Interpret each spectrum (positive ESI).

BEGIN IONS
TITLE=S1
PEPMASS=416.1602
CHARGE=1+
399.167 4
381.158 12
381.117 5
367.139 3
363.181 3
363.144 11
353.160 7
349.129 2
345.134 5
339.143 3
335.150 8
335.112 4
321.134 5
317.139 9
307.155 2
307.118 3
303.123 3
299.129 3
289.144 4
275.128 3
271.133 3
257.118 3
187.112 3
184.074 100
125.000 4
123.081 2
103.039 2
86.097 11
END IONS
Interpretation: Not annotated. Elutes at 5.1 min.

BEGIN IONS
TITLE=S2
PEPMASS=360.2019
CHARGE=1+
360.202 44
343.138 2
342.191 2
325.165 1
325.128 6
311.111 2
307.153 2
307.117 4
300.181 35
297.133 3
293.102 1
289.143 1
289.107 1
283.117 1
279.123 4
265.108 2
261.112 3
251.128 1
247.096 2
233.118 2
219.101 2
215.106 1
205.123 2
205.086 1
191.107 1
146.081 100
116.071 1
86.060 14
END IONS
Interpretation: The ion is C17H30NO7+. Confidence 0.95. Elutes at 5.0 min.
Annotated peaks: 86.060 C4H8NO+ | 146.081 C6H12NO3+ | 279.123 C15H19O5+ | 300.181 C15H26NO5+ | 360.202 precursor

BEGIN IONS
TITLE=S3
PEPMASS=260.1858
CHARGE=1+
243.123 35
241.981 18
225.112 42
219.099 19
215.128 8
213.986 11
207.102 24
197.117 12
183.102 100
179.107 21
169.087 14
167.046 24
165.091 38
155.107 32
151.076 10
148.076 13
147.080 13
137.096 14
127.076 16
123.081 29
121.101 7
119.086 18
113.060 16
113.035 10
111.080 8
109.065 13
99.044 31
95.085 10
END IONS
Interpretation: The ion is C13H26NO4+. Confidence 0.98. Elutes at 4.8 min.
Annotated peaks: 95.085 C7H11+ | 99.044 C5H7O2+ | 109.065 C7H9O+ | 111.080 C7H11O+ | 113.060 C6H9O2+ | 119.086 C9H11+ | 121.101 C9H13+ | 123.081 C8H11O+ | 127.076 C7H11O2+ | 137.096 C9H13O+ | 147.080 C10H11O+ | 155.107 C9H15O2+ | 165.091 C10H13O2+ | 179.107 C11H15O2+ | 183.102 C10H15O3+ | 197.117 C11H17O3+ | 215.128 C11H19O4+

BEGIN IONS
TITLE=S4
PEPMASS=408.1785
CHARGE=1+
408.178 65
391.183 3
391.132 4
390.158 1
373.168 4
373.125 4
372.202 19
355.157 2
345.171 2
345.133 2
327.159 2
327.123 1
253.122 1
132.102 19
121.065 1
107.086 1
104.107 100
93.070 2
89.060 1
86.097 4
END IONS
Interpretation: The ion is C22H27NNaO5+. Another ion of the same compound would help confirm this. Confidence 0.91. Elutes at 5.1 min.
Annotated peaks: 104.107 C5H14NO+ | 132.102 C6H14NO2+ | 408.178 precursor

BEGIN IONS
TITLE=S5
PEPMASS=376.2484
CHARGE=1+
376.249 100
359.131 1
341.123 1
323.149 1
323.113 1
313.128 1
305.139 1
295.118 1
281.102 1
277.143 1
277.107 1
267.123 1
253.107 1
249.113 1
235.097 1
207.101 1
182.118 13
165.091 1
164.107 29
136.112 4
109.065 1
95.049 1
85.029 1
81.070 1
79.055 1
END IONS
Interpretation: The ion is C22H34NO4+. Confidence 0.99. Elutes at 4.9 min.
Annotated peaks: 136.112 C9H14N+ | 164.107 C10H14NO+ | 182.118 C10H16NO2+ | 376.249 precursor

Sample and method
Source given for the study: Ocean Environmental Samples
MS platform: Q Exactive
Study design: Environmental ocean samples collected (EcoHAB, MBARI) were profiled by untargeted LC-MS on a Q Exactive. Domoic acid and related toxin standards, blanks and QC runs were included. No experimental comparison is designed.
Method: Q Exactive
Study: 220420 EcoHABMBARI0421 EnvMetabOrbi
MassIVE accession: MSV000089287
